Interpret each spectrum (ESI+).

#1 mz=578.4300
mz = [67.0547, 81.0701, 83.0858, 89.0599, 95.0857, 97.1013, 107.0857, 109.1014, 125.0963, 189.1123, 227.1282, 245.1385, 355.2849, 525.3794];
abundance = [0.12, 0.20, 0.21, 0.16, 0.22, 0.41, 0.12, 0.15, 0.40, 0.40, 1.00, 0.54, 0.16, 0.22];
C30H60NO9+; most likely C30H56O9 as [M+NH4]+. No structure assigned. Class: Fatty Acyls. Estimated probability 1.00. tR 312 s.
Peak formulas, by exact mass: 67.0547 C5H7+ | 81.0701 C6H9+ | 83.0858 C6H11+ | 89.0599 C4H9O2+ | 95.0857 C7H11+ | 97.1013 C7H13+ | 107.0857 C8H11+ | 109.1014 C8H13+ | 189.1123 C9H17O4+ | 227.1282 C12H19O4+ | 245.1385 C12H21O5+ | 355.2849 C21H39O4+ | 525.3794 C30H53O7+ loss of 2 H2O + NH3

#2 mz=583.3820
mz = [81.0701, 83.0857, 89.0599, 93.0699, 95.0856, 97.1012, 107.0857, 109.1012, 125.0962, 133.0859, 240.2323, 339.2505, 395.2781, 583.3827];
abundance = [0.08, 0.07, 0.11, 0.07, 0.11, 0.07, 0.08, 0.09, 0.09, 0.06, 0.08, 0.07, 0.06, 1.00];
C30H56NaO9+; most likely C30H56O9 as [M+Na]+. No structure assigned. Class: Fatty Acyls. Another ion of the same compound would help confirm this. Estimated probability 0.93. tR 313 s.
Peak formulas, by exact mass: 81.0701 C6H9+ | 83.0857 C6H11+ | 89.0599 C4H9O2+ | 93.0699 C7H9+ | 95.0856 C7H11+ | 97.1012 C7H13+ | 107.0857 C8H11+ | 109.1012 C8H13+ | 133.0859 C6H13O3+ | 339.2505 C18H36NaO4+ | 583.3827 C30H56NaO9+ precursor

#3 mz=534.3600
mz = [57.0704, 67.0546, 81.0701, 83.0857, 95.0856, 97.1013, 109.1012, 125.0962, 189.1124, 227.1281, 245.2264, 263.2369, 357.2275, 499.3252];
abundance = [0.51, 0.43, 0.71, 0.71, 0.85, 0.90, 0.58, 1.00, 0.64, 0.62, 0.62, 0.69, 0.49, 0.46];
C27H52NO9+; most likely C27H48O9 as [M+NH4]+. No structure assigned. Estimated probability 0.90. tR 314 s.
Peak formulas, by exact mass: 57.0704 C4H9+ | 67.0546 C5H7+ | 81.0701 C6H9+ | 83.0857 C6H11+ | 95.0856 C7H11+ | 97.1013 C7H13+ | 109.1012 C8H13+ | 189.1124 C9H17O4+ | 227.1281 C12H19O4+ | 245.2264 C18H29+ | 263.2369 C18H31O+ | 357.2275 C19H33O6+ | 499.3252 C27H47O8+ loss of H2O + NH3

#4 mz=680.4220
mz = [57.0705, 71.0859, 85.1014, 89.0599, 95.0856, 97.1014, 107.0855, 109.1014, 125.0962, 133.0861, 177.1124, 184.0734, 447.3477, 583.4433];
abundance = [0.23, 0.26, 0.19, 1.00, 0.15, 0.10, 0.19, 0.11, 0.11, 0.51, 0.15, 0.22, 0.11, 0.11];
C30H66NO13S+; most likely C30H62O13S as [M+NH4]+. No structure assigned. Class: Organic sulfuric acids and derivatives. Estimated probability 0.91. tR 316 s.
Candidates for C30H62O13S [M+NH4]+, with the chance of each: CCCCCCCCCCCCOCCOCCOCCOCCOCCOCCOCCOCCOCCOS(=O)(=O)O (0.55) | none of these (0.45)
Peak formulas, by exact mass: 57.0705 C4H9+ | 71.0859 C5H11+ | 85.1014 C6H13+ | 89.0599 C4H9O2+ | 95.0856 C7H11+ | 97.1014 C7H13+ | 107.0855 C8H11+ | 109.1014 C8H13+ | 133.0861 C6H13O3+ | 177.1124 C8H17O4+ | 184.0734 C9H12O4+• | 583.4433 C30H63O10+ loss of H3NO3S

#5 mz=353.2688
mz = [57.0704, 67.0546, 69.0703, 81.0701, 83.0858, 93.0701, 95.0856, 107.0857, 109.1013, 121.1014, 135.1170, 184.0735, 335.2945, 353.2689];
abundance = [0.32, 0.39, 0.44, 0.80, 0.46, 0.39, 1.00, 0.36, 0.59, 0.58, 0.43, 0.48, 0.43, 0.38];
C21H36O4, [M+H]+: MG 18:3 or an isomer (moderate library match). Double-bond position and branching are not determined. Class: monoacylglycerol. tR 318 s.
Peak formulas, by exact mass: 57.0704 C4H9+ | 67.0546 C5H7+ | 69.0703 C5H9+ | 81.0701 C6H9+ | 83.0858 C6H11+ | 93.0701 C7H9+ | 95.0856 C7H11+ | 107.0857 C8H11+ | 109.1013 C8H13+ | 135.1170 C10H15+ | 353.2689 C21H37O4+ precursor

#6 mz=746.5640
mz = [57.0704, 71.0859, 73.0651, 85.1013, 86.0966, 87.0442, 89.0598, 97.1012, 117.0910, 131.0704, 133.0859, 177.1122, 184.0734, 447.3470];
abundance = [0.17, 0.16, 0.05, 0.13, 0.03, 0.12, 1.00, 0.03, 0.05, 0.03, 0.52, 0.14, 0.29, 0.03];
C37H80NO13+; most likely C37H76O13 as [M+NH4]+. No structure assigned. Class: Organooxygen compounds. Estimated probability 0.93. tR 329 s.
Candidates for C37H76O13 [M+NH4]+, with the chance of each: CCCCCCCCCCCCCOCCOCCOCCOCCOCCOCCOCCOCCOCCOCCOCCOCCO (0.43) | CC(C)CCCCCCCCCCOCCOCCOCCOCCOCCOCCOCCOCCOCCOCCOCCOCCO (0.05) | none of these (0.52)
Peak formulas, by exact mass: 57.0704 C4H9+ | 71.0859 C5H11+ | 73.0651 C4H9O+ | 85.1013 C6H13+ | 87.0442 C4H7O2+ | 89.0598 C4H9O2+ | 117.0910 C6H13O2+ | 133.0859 C6H13O3+ | 177.1122 C8H17O4+ | 184.0734 C9H12O4+•

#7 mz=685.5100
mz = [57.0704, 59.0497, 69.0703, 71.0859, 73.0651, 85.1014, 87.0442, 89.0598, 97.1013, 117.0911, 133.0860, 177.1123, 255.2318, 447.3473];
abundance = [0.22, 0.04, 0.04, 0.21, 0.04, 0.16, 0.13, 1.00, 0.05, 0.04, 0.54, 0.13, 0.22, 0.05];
C35H73O12+; most likely C35H72O12 as [M+H]+. No structure assigned. Class: Organooxygen compounds. Estimated probability 0.97. tR 332 s.
Candidates for C35H72O12 [M+H]+, with the chance of each: CCCCCCCCCCCCCOCCOCCOCCOCCOCCOCCOCCOCCOCCOCCOCCO (0.30) | CC(C)CCCCCCCCCCOCCOCCOCCOCCOCCOCCOCCOCCOCCOCCOCCO (0.09) | CCCCCCC(C)CCCCCOCCOCCOCCOCCOCCOCCOCCOCCOCCOCCOCCO (in silico) (0.03) | none of these (0.58)
Peak formulas, by exact mass: 57.0704 C4H9+ | 59.0497 C3H7O+ | 69.0703 C5H9+ | 71.0859 C5H11+ | 85.1014 C6H13+ | 87.0442 C4H7O2+ | 89.0598 C4H9O2+ | 97.1013 C7H13+ | 133.0860 C6H13O3+ | 177.1123 C8H17O4+ | 255.2318 C16H31O2+

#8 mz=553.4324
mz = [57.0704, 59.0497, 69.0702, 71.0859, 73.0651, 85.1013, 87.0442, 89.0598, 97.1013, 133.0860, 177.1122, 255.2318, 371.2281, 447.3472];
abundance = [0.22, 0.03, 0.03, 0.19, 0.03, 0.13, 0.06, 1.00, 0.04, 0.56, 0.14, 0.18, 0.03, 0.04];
C29H61O9+; most likely C29H60O9 as [M+H]+. No structure assigned. Estimated probability 0.98. tR 334 s.
Candidates for C29H60O9 [M+H]+, with the chance of each: CCCCCCCCCCCCCOCCOCCOCCOCCOCCOCCOCCOCCO (0.27) | CCCCCCC(C)CCCCCOCCOCCOCCOCCOCCOCCOCCOCCO (in silico) (0.03) | none of these (0.70)
Peak formulas, by exact mass: 57.0704 C4H9+ | 71.0859 C5H11+ | 85.1013 C6H13+ | 87.0442 C4H7O2+ | 89.0598 C4H9O2+ | 133.0860 C6H13O3+ | 177.1122 C8H17O4+ | 255.2318 C16H31O2+

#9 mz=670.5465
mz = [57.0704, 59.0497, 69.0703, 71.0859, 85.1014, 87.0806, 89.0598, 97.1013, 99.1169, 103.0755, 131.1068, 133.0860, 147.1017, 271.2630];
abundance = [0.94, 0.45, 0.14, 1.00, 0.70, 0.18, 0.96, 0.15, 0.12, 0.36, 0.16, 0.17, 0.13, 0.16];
C35H76NO10+; most likely C35H72O10 as [M+NH4]+. No structure assigned. Class: Organooxygen compounds. Estimated probability 0.97. tR 354 s.
Candidates for C35H72O10 [M+NH4]+, with the chance of each: CCCCCCCCCCCCOCC(C)OCC(C)OCC(C)OCC(C)OCC(C)OCCOCCOCCOCCO (0.49) | none of these (0.51)
Peak formulas, by exact mass: 57.0704 C4H9+ | 59.0497 C3H7O+ | 69.0703 C5H9+ | 71.0859 C5H11+ | 85.1014 C6H13+ | 87.0806 C5H11O+ | 97.1013 C7H13+ | 99.1169 C7H15+ | 103.0755 C5H11O2+ | 131.1068 C7H15O2+ | 147.1017 C7H15O3+ | 271.2630 C17H35O2+

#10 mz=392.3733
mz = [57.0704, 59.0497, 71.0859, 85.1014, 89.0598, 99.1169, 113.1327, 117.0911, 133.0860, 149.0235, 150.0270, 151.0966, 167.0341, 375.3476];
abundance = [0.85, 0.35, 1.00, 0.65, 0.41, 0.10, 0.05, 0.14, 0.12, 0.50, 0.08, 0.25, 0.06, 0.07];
C22H50NO4+; most likely C22H46O4 as [M+NH4]+. No structure assigned. Class: Organooxygen compounds. Estimated probability 0.93. tR 359 s.
Candidates for C22H46O4 [M+NH4]+, with the chance of each: CCCCCCCCCCCCCOCC(C)OCC(C)OCC(C)O (in silico) (0.10) | none of these (0.90)
Peak formulas, by exact mass: 57.0704 C4H9+ | 59.0497 C3H7O+ | 71.0859 C5H11+ | 85.1014 C6H13+ | 99.1169 C7H15+ | 113.1327 C8H17+ | 117.0911 C6H13O2+ | 151.0966 C6H15O4+ | 375.3476 C22H47O4+ loss of NH3

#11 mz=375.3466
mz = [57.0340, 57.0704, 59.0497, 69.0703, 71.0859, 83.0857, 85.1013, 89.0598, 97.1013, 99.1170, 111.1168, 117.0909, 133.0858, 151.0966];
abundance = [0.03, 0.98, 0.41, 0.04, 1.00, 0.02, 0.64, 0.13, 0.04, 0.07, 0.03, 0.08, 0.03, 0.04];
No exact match. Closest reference: MG 18:0 ([M+H]+ 359.3156), shifted by +16.0313 (+CH4). Likely C22H46O4, observed as [M+H]+. The formula is firmer than the structure. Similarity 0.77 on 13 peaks. tR 359 s.
Peak formulas, by exact mass: 57.0340 C3H5O+ | 57.0704 C4H9+ | 69.0703 C5H9+ | 71.0859 C5H11+ | 83.0857 C6H11+ | 85.1013 C6H13+ | 97.1013 C7H13+ | 99.1170 C7H15+ | 111.1168 C8H15+

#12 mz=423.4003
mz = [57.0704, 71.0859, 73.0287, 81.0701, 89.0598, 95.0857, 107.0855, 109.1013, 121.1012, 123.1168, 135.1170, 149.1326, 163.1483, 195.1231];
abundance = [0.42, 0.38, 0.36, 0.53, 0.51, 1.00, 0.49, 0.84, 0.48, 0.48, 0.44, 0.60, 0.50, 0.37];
Ion formula C31H51+; adduct and structure open. Estimated probability 0.92. tR 394 s.
Peak formulas, by exact mass: 57.0704 C4H9+ | 71.0859 C5H11+ | 81.0701 C6H9+ | 95.0857 C7H11+ | 107.0855 C8H11+ | 109.1013 C8H13+ | 123.1168 C9H15+ | 135.1170 C10H15+ | 149.1326 C11H17+ | 163.1483 C12H19+

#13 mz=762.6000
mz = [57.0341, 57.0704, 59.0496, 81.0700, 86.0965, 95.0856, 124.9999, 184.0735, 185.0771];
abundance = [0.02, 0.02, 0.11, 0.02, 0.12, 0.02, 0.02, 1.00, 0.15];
Fragments are those of a phosphatidylcholine. Mass fits PC 34:0, C42H84NO8P, as [M+H]+. tR 427 s.
Peak formulas, by exact mass: 59.0496 C3H7O+ | 86.0965 C5H12N+ | 184.0735 C5H15NO4P+

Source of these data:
Organism or sample type: Homo sapiens
Instrument: Q Exactive
Preparation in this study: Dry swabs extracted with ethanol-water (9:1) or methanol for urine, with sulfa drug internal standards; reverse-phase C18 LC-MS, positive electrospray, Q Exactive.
Sample: method: C18 positive ESI, Q Exactive; clinical group: healthy; extract: ethanol-water (9:1); material: arm skin
Project: Amerindians UrbanizationGradient
Keywords: feces, urine, skin, urban
